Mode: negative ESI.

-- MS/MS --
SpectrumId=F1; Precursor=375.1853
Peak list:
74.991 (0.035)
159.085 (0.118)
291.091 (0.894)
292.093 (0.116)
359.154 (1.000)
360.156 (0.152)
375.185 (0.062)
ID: Unknown. CE 27.5.

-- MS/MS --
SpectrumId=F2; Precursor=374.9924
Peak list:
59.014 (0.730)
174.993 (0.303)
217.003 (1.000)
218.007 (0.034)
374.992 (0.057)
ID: No annotation. CE 27.5.

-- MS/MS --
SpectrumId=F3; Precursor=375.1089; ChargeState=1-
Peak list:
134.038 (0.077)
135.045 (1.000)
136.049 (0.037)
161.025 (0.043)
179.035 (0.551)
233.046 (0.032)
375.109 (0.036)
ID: Likely formula C19H20O8 ([M-H]-, ion C19H19O8-). CE 27.5.
Annotated peaks: 135.045 = C8H7O2- | 161.025 = C9H5O3- | 179.035 = C9H7O4- | 375.109 = C19H19O8- precursor

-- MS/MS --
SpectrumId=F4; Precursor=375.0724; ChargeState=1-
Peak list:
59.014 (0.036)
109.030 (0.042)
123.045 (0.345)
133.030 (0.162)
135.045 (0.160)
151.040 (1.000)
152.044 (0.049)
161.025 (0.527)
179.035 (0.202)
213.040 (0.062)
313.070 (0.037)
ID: Likely formula C18H16O9 ([M-H]-, ion C18H15O9-). Class: Cinnamic acids and derivatives. CE 27.5.
Structure candidates for C18H16O9 [M-H]-, most likely first: O=C(C=Cc1ccc(O)c(O)c1)OC(C(=O)O)C(O)c1ccc(O)c(O)c1 (in silico): 15% | none of these: 85%
Annotated peaks: 109.030 = C6H5O2- | 123.045 = C7H7O2- | 133.030 = C8H5O2- | 135.045 = C8H7O2- | 151.040 = C8H7O3- | 161.025 = C9H5O3- | 179.035 = C9H7O4- | 213.040 = C9H9O6-

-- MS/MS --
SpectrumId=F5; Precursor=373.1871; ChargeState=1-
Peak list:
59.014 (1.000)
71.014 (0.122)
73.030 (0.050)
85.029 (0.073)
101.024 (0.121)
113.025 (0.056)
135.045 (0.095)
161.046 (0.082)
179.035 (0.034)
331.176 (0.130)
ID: Likely formula C18H30O8 ([M-H]-, ion C18H29O8-). CE 27.5.
Annotated peaks: 59.014 = C2H3O2- | 71.014 = C3H3O2- | 73.030 = C3H5O2- | 85.029 = C4H5O2- | 101.024 = C4H5O3- | 113.025 = C5H5O3- | 135.045 = C8H7O2- | 161.046 = C6H9O5- | 331.176 = C16H27O7-

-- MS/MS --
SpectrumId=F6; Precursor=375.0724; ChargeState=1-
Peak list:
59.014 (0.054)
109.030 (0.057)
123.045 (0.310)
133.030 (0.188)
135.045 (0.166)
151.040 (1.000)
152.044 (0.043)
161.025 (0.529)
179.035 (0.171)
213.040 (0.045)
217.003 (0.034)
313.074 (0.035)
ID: Likely formula C18H16O9 ([M-H]-, ion C18H15O9-). Class: Cinnamic acids and derivatives. CE 27.5.
Structure candidates for C18H16O9 [M-H]-, most likely first: O=C(C=Cc1ccc(O)c(O)c1)OC(C(=O)O)C(O)c1ccc(O)c(O)c1 (in silico): 15% | none of these: 85%
Annotated peaks: 59.014 = C2H3O2- | 109.030 = C6H5O2- | 123.045 = C7H7O2- | 133.030 = C8H5O2- | 135.045 = C8H7O2- | 151.040 = C8H7O3- | 161.025 = C9H5O3- | 179.035 = C9H7O4- | 213.040 = C9H9O6-

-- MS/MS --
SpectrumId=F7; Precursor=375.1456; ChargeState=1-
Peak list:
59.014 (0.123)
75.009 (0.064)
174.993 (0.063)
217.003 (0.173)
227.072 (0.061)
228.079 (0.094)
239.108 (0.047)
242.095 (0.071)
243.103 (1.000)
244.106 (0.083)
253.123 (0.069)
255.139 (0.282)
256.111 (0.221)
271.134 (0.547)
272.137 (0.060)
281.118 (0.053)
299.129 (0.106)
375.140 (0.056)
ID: Ion formula probably C20H23O7-. CE 27.5.
Annotated peaks: 59.014 = C2H3O2- | 75.009 = C2H3O3- | 227.072 = C14H11O3- | 239.108 = C16H15O2- | 243.103 = C15H15O3- | 253.123 = C17H17O2- | 255.139 = C17H19O2- | 256.111 = C16H16O3-• | 271.134 = C17H19O3- | 281.118 = C18H17O3- | 299.129 = C18H19O4-

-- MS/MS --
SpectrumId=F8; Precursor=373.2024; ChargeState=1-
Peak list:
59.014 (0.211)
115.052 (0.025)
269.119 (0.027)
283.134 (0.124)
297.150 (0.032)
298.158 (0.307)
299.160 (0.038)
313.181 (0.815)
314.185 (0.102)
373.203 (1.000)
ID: The ion is C22H29O5-. Class: Prenol lipids. CE 27.5.
Annotated peaks: 59.014 = C2H3O2- | 283.134 = C18H19O3- | 298.158 = C19H22O3-• | 313.181 = C20H25O3- | 373.203 = C22H29O5- precursor
